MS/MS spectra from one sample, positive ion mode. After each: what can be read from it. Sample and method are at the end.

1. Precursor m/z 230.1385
81.0704/0.14 C6H9+,85.0653/0.11 C5H9O+,86.0969/0.16,95.0495/0.17 C6H7O+,97.0652/1.00 C6H9O+,99.0445/0.10 C5H7O2+,107.0858/0.09 C8H11+,109.0651/0.13 C7H9O+,111.0807/0.36 C7H11O+,113.0599/0.39 C6H9O2+,115.0949/0.08,116.0708/0.28,129.0546/0.11 C6H9O3+,133.1012/0.12,139.0754/0.24 C8H11O2+,151.0758/0.11 C9H11O2+,167.0703/0.11 C9H11O3+,193.1220/0.09,195.1015/0.08 C11H15O3+,197.0813/0.10,215.0908/0.10,230.1419/0.10
Call: Best ion formula, uncertain: C11H20NO4+. Elutes at 1.1 min.

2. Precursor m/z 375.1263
86.0976/0.01,95.0502/0.01,97.0661/0.01,123.0452/0.01,137.0598/0.05 C8H9O2+,141.0927/0.01,151.0405/0.01,161.0611/0.01,199.0966/0.01 C10H15O4+,203.0729/0.02,217.0825/0.01,231.0866/0.02 C10H15O6+,299.0924/0.03,301.0753/0.01,311.0960/0.03,313.1254/0.12 C13H22NaO7+,314.1339/0.02,315.1071/0.03 C14H19O8+,329.1031/0.06,330.1105/0.02,357.1206/0.02,375.1259/1.00 C14H24NaO10+ (precursor)
Call: Likely formula C14H24O10 ([M+Na]+, ion C14H24NaO10+). Elutes at 1.2 min.

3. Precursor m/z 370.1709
85.0290/0.55 C4H5O2+,97.0289/0.13 C5H5O2+,99.0445/0.12 C5H7O2+,103.0394/0.73 C4H7O3+,104.0427/0.04,109.0287/0.10 C6H5O2+,127.0391/1.00 C6H7O3+,128.0425/0.08,145.0495/0.65 C6H9O4+,146.0529/0.05,163.0601/0.51 C6H11O5+,173.0922/0.07,181.0835/0.04,187.0601/0.07 C8H11O5+,213.0213/0.04,213.1092/0.04,231.0316/0.04,238.0948/0.04,271.0812/0.11 C12H15O7+,289.0914/0.06 C12H17O8+,307.1015/0.11 C12H19O9+,335.1336/0.04
Call: Likely formula C14H24O10 ([M+NH4]+, ion C14H28NO10+). Elutes at 1.2 min.
Chance of each structure for C14H24O10 [M+NH4]+: CCOC1OC(COC(=O)CC(C)(O)CC(=O)O)C(O)C(O)C1O (0.23) | CCOC1OC(CO)C(OC(=O)CC(C)(O)CC(=O)O)C(O)C1O (0.07) | something else (0.70)

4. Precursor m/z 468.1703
85.0292/0.19 C4H5O2+,97.0289/0.27 C5H5O2+,115.0393/0.19 C5H7O3+,123.0456/0.11,125.0236/0.25 C6H5O3+,127.0392/0.18 C6H7O3+,137.0613/0.13,138.0644/0.07,139.0392/0.14 C7H7O3+,140.0694/0.08,145.0512/0.10,157.0496/1.00 C7H9O4+,158.0543/0.07,163.0409/0.05,169.0517/0.10 C11H7NO+•,181.0494/0.49 C9H9O4+,193.0524/0.12 C13H7NO+•,223.0603/0.15 C11H11O5+,239.0916/0.08 C12H15O5+,253.0742/0.05,253.1080/0.11 C13H17O5+,283.0861/0.13
Call: Likely formula C18H26O13 ([M+NH4]+, ion C18H30NO13+). Elutes at 0.7 min.

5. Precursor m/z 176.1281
81.0704/0.11 C6H9+,85.0290/0.04 C4H5O2+,95.0860/0.15 C7H11+,97.0652/0.15 C6H9O+,99.0808/0.03,107.0858/0.02,113.0713/0.03,119.0493/0.03,123.0806/0.24,124.0839/0.03,131.0857/0.03,141.0910/1.00 C8H13O2+,142.0943/0.12,149.0961/0.04,159.0764/0.06,159.1016/0.03
Call: Likely formula C8H14O3 ([M+NH4]+, ion C8H18NO3+). Elutes at 1.5 min.

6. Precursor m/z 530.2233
137.0597/0.89 C8H9O2+,138.0632/0.08,140.0681/0.11,167.0502/0.03,167.0702/1.00 C9H11O3+,168.0735/0.10,179.0727/0.03,271.1007/0.04,283.1010/0.03,303.1222/0.09 C17H19O5+,315.1221/0.09,333.1322/0.06 C18H21O6+,447.3531/0.02
Call: Likely formula C24H32O12 ([M+NH4]+, ion C24H36NO12+). Elutes at 1.2 min.

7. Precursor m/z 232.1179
81.0705/0.20 C6H9+,85.0289/0.18 C4H5O2+,95.0496/0.84 C6H7O+,97.0652/0.32 C6H9O+,99.0444/0.29 C5H7O2+,109.0651/0.43 C7H9O+,111.0807/0.53 C7H11O+,113.0600/1.00 C6H9O2+,117.0548/0.19 C5H9O3+,127.0754/0.33 C7H11O2+,137.0596/0.30 C8H9O2+,141.0546/0.23 C7H9O3+,151.0753/0.32 C9H11O2+,153.0910/0.20,155.0702/0.54 C8H11O3+,169.0861/0.19 C9H13O3+,172.1333/0.31,179.0703/0.23 C10H11O3+,179.1064/0.28,197.0807/0.47 C10H13O4+,199.0975/0.18,215.0907/0.37 C10H15O5+
Call: The ion is C10H18NO5+. Elutes at 1.4 min.

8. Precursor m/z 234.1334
93.0703/0.14 C7H9+,95.0496/0.21 C6H7O+,97.0651/0.11 C6H9O+,99.0445/0.33 C5H7O2+,109.0650/0.13 C7H9O+,111.0808/0.17 C7H11O+,123.0445/0.16 C7H7O2+,135.0804/0.29,139.0753/0.42 C8H11O2+,141.0544/0.11 C7H9O3+,153.0908/0.22,155.0701/0.15 C8H11O3+,155.1070/0.12 C9H15O2+,163.0752/0.34 C10H11O2+,167.0724/0.11,181.0857/0.72 C10H13O3+,182.0891/0.10,199.0965/1.00 C10H15O4+,200.0999/0.12,207.0345/0.13,213.0242/0.13,215.0568/0.19
Call: Likely formula C10H16O5 ([M+NH4]+, ion C10H20NO5+). Elutes at 0.9 min.

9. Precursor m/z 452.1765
85.0289/0.50 C4H5O2+,87.0445/0.26 C4H7O2+,97.0288/0.52 C5H5O2+,109.0287/0.49 C6H5O2+,115.0392/0.69 C5H7O3+,127.0390/0.19 C6H7O3+,133.0495/0.62 C5H9O4+,141.0545/1.00 C7H9O3+,142.0579/0.08,145.0495/0.23 C6H9O4+,150.0760/0.16 C5H12NO4+,153.0543/0.07 C8H9O3+,165.0545/0.24 C9H9O3+,177.0544/0.16 C10H9O3+,201.0212/0.10,207.0650/0.12 C11H11O4+,219.0648/0.15 C12H11O4+,237.0754/0.20 C12H13O5+,267.0859/0.10,271.1186/0.98 C13H19O6+,272.1219/0.37,289.1295/0.07
Call: Likely formula C18H26O12 ([M+NH4]+, ion C18H30NO12+). Elutes at 0.6 min.

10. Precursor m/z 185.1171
79.0548/0.18 C6H7+,81.0704/0.34 C6H9+,83.0497/0.16 C5H7O+,85.0653/1.00 C5H9O+,93.0703/0.14 C7H9+,95.0859/0.21 C7H11+,97.0652/0.13 C6H9O+,97.1016/0.17 C7H13+,99.0808/0.14 C6H11O+,107.0858/0.85 C8H11+,109.0651/0.92 C7H9O+,111.0807/0.14 C7H11O+,121.1013/0.29,123.0805/0.30,125.0599/0.13 C7H9O2+,125.0962/0.76,127.0753/0.18 C7H11O2+,131.0856/0.24,139.1116/0.14 C9H15O+,149.0960/0.41,167.1065/0.91 C10H15O2+,168.1104/0.11
Call: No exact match. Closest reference: 6-[(2Z)-pent-2-en-1-yl]oxan-2-one, CCC=CCC1CCCC(=O)O1 ([M+H]+ 169.1223), shifted by +15.9949 (+O). That gives C10H16O3 ([M+H]+). Treat the relationship as a lead only. Elutes at 1.5 min.

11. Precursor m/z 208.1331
87.0446/0.41 C4H7O2+,95.0496/0.06 C6H7O+,95.0859/0.05 C7H11+,99.0444/0.06 C5H7O2+,105.0701/0.06 C8H9+,107.0858/0.07 C8H11+,109.0651/0.11 C7H9O+,121.0650/0.08 C8H9O+,122.0966/0.72 C8H12N+,123.0806/0.05,123.0999/0.07,134.0965/0.06 C9H12N+,149.0600/0.07 C9H9O2+,149.0961/0.10,151.0753/0.08 C9H11O2+,162.0911/0.20 C10H12NO+,163.0751/0.06 C10H11O2+,177.0546/0.08,187.0278/0.12,191.1090/0.05,205.0384/0.07,208.1331/1.00 C12H18NO2+ (precursor)
Call: The ion is C12H18NO2+. Elutes at 0.9 min.

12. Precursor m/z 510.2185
85.0289/0.11 C4H5O2+,93.0703/0.02,97.0288/0.09 C5H5O2+,115.0391/0.07 C5H7O3+,121.0650/0.04,127.0389/0.05 C6H7O3+,133.0495/0.08 C5H9O4+,144.0652/0.02,145.0495/0.05 C6H9O4+,149.0594/0.02,166.0619/0.02,167.0700/0.02,181.0857/1.00 C10H13O3+,182.0893/0.14,199.0963/0.89 C10H15O4+,200.0998/0.12,209.0803/0.03,223.0963/0.03,267.1194/0.02,277.1067/0.02
Call: Likely formula C21H32O13 ([M+NH4]+, ion C21H36NO13+). Elutes at 1.4 min.

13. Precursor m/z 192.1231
87.0446/0.14 C4H7O2+,93.0704/0.09 C7H9+,95.0496/0.14 C6H7O+,97.0652/0.29 C6H9O+,99.0444/0.12 C5H7O2+,101.0602/0.09 C5H9O2+,105.0702/0.18,108.0811/0.22,111.0808/0.30 C7H11O+,115.0756/0.31 C6H11O2+,123.9645/0.44,127.0758/0.12 C7H11O2+,129.0547/0.30 C6H9O3+,129.0910/0.09 C7H13O2+,133.0649/0.25,135.0442/0.21,139.0753/0.70 C8H11O2+,150.0662/0.15,157.0859/1.00 C8H13O3+,158.0891/0.12,161.0596/0.24,175.0973/0.17 C8H15O4+
Call: The ion is C8H18NO4+. Elutes at 0.6 min.

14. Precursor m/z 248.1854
81.0705/0.14 C6H9+,85.0654/0.50 C5H9O+,95.0496/0.18 C6H7O+,99.0445/0.47 C5H7O2+,107.0859/0.29 C8H11+,109.0651/0.20 C7H9O+,111.0809/0.16 C7H11O+,121.1014/0.20,123.0806/0.15,125.0963/0.49,135.0806/0.20,141.0547/0.23,149.0962/0.28,153.0929/0.32,167.1067/1.00 C10H15O2+,168.1104/0.15,169.0860/0.14,177.0909/0.14,185.1175/0.33 C10H17O3+,195.1014/0.96,196.1047/0.14,213.1121/0.28
Call: Likely formula C12H22O4 ([M+NH4]+, ion C12H26NO4+). Elutes at 1.4 min.

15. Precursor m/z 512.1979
85.0289/0.20 C4H5O2+,97.0295/0.02,125.0610/0.05,127.0405/0.08,140.0684/0.12,145.0494/0.10 C6H9O4+,153.0546/1.00 C8H9O3+,154.0579/0.09,156.0416/0.11 C7H8O4+•,171.0651/0.35 C8H11O4+,283.1187/0.02,297.1354/0.02
Call: Likely formula C20H30O14 ([M+NH4]+, ion C20H34NO14+). Elutes at 0.9 min.

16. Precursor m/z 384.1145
136.0618/0.06 C5H6N5+ protonated adenine,140.0682/0.03,162.0774/0.07 C7H8N5+,184.0733/0.02,188.0565/0.04 C8H6N5O+,192.0514/0.04 C7H6N5O2+,206.0673/0.05 C8H8N5O2+,234.0623/0.09 C9H8N5O3+,234.1239/0.02,252.0726/1.00 C9H10N5O4+ from *n1cnc2c(NC(CC(=O)O)C(=O)O)ncnc21,253.0753/0.12,384.1148/0.18 C14H18N5O8+ (precursor)
Call: [M+H]+ of S-N6-succinyladenosine (C14H17N5O8); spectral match. O=C(O)CC(Nc1ncnc2c1ncn2C1OC(CO)C(O)C1O)C(=O)O. Elutes at 0.7 min.

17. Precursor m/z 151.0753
79.0548/0.39 C6H7+,81.0340/0.14 C5H5O+,81.0704/0.27 C6H9+,91.0547/0.57 C7H7+,93.0703/0.27 C7H9+,95.0496/0.46 C6H7O+,95.0860/0.46 C7H11+,97.0652/0.17 C6H9O+,105.0703/0.49 C8H9+,107.0495/0.41 C7H7O+,107.0859/0.25 C8H11+,109.0651/0.66 C7H9O+,111.0444/0.17 C6H7O2+,118.0466/0.11,119.0494/0.36 C8H7O+,123.0806/0.58,123.9645/0.15,125.0599/0.18 C7H9O2+,128.0193/0.11,133.0649/0.20 C9H9O+,135.0441/0.15 C8H7O2+,151.0754/1.00 C9H11O2+ (precursor)
Call: The ion is C9H11O2+. Elutes at 1.1 min.

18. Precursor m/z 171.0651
79.0548/0.55 C6H7+,81.0704/0.57 C6H9+,83.0861/0.28 C6H11+,87.0558/0.33,89.0714/0.75,93.0703/0.47 C7H9+,95.0496/0.25 C6H7O+,97.0652/0.43 C6H9O+,107.0494/0.62 C7H7O+,107.0860/0.33,109.0651/1.00 C7H9O+,111.0443/0.58 C6H7O2+,111.0807/0.38,125.0599/0.43 C7H9O2+,125.0961/0.26,135.0441/0.40 C8H7O2+,135.0805/0.26,139.0393/0.27 C7H7O3+,148.9770/0.47,153.0546/0.62 C8H9O3+,153.0908/0.44,171.0651/0.64 C8H11O4+ (precursor)
Call: The ion is C8H11O4+. Elutes at 1.2 min.

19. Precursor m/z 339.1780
181.0833/1.00 C8H14NaO3+,182.0869/0.11,183.1000/0.03
Call: Likely formula C8H14O3 ([2M+Na]+, ion C16H28NaO6+). This ion alone may not settle the call. Elutes at 1.2 min.

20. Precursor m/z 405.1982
86.0970/1.00 C5H12N+,87.1002/0.06,88.0398/0.05 C3H6NO2+,90.0555/0.29 C3H8NO2+,118.0865/0.86 C5H12NO2+,123.0442/0.33 C7H7O2+,144.0655/0.19 C6H10NO3+,167.0339/0.09 C8H7O4+,189.0869/0.17 C7H13N2O4+,189.1233/0.31 C8H17N2O3+,199.0712/0.20 C8H11N2O4+,208.0602/0.06 C10H10NO4+,213.0210/0.12,215.0624/0.05,217.0816/0.17 C8H13N2O5+,231.0314/0.15,247.0266/0.08,254.0659/0.19,284.1599/0.07 C13H22N3O4+,289.1286/0.13,312.1552/0.13 C14H22N3O5+,371.1155/0.16
Call: Likely formula C16H28N4O8 ([M+H]+, ion C16H29N4O8+). Elutes at 0.7 min.

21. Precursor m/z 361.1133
85.0289/0.06,95.0496/0.13 C6H7O+,97.0286/0.03 C5H5O2+,102.0916/0.02,119.0813/0.03,123.0442/0.27 C7H7O2+,127.0392/0.03,140.0467/0.90 C7H8O3+•,141.0500/0.07,145.0495/0.03,155.0701/0.89 C8H11O3+,156.0737/0.08,163.0394/0.03,167.0339/0.04,173.0812/0.04,181.0494/0.24 C9H9O4+,193.0499/0.03,199.0600/1.00 C9H11O5+,200.0633/0.11,215.0363/0.03,230.1030/0.32
Call: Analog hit: 1-O-(3,4,5-Trimethoxybenzoyl)-b-D-glucopyranoside | COc1cc(C(=O)OC2OC(CO)C(O)C(O)C2O)cc(OC)c1OC | [M+H]+ | delta -14.0157 | -CH2. That gives C15H20O10 ([M+H]+). The formula is firmer than the structure. Elutes at 1.0 min.

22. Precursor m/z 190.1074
81.0704/0.13 C6H9+,93.0704/0.05 C7H9+,107.0862/0.02,109.0651/0.18 C7H9O+,111.0443/0.09 C6H7O2+,121.9663/0.05,123.9647/0.03,127.0755/0.15 C7H11O2+,131.0856/0.02,137.0597/0.87 C8H9O2+,138.0630/0.09,139.9821/0.02,145.1008/0.02,149.0960/0.04,155.0702/0.35 C8H11O3+,156.0735/0.04,167.9768/0.04,173.0808/1.00 C8H13O4+,174.0842/0.13
Call: The ion is C8H16NO4+. Elutes at 1.4 min.

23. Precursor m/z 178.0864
81.0705/0.05 C6H9+,85.0289/0.05 C4H5O2+,91.0547/0.06 C7H7+,95.0495/0.05 C6H7O+,95.0860/0.04 C7H11+,97.0652/0.29 C6H9O+,98.0686/0.04,105.0703/0.06 C8H9+,109.0652/0.05 C7H9O+,119.0493/0.19 C8H7O+,123.0806/0.05,133.0647/0.06 C9H9O+,133.1012/0.05,136.0757/0.10 C8H10NO+,137.0599/0.07 C8H9O2+,141.0910/0.19,142.0944/0.05,147.0438/0.08 C9H7O2+,151.0754/0.05 C9H11O2+,160.0758/0.05 C10H10NO+,161.0599/0.05 C10H9O2+,178.0862/1.00 C10H12NO2+ (precursor)
Call: The ion is C10H12NO2+. Elutes at 0.8 min.

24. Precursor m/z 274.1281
95.0496/0.15 C6H7O+,99.0445/0.13 C5H7O2+,101.0602/0.12 C5H9O2+,109.0653/0.11 C7H9O+,111.0444/0.49 C6H7O2+,127.0768/0.09,137.0598/0.11 C8H9O2+,151.0758/0.11 C9H11O2+,175.0749/0.12 C11H11O2+,177.0337/0.13,179.0703/0.30 C10H11O3+,193.0859/0.52 C11H13O3+,202.1339/0.17,203.0703/0.23 C12H11O3+,221.0807/1.00 C12H13O4+,222.0837/0.14,223.0963/0.11,229.0693/0.10,239.0911/0.93 C12H15O5+,240.0945/0.16,241.1075/0.10,257.1013/0.14 C12H17O6+
Call: The ion is C12H20NO6+. Elutes at 1.3 min.

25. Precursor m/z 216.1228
81.0704/0.05 C6H9+,83.0496/0.06 C5H7O+,93.0703/0.11 C7H9+,95.0496/0.23 C6H7O+,97.0652/0.08 C6H9O+,99.0444/0.68 C5H7O2+,100.0478/0.04,101.0601/0.08 C5H9O2+,107.0858/0.14 C8H11+,109.0651/0.11 C7H9O+,111.0807/0.20 C7H11O+,121.0649/0.08 C8H9O+,125.0962/0.09,135.0804/0.17,137.0961/0.08 C9H13O+,139.0753/0.29 C8H11O2+,153.0909/0.30,163.0752/0.18 C10H11O2+,170.1538/0.08,181.0858/1.00 C10H13O3+,182.0892/0.13,199.0963/0.12 C10H15O4+
Call: The ion is C10H18NO4+. May be an in-source fragment. Elutes at 1.4 min.

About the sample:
Source given for the study: drinking fountain
MS platform: Q Exactive
Preparation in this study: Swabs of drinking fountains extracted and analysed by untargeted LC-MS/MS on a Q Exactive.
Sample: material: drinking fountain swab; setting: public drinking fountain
Data set: Wide MS Course Human Habitat Group 5
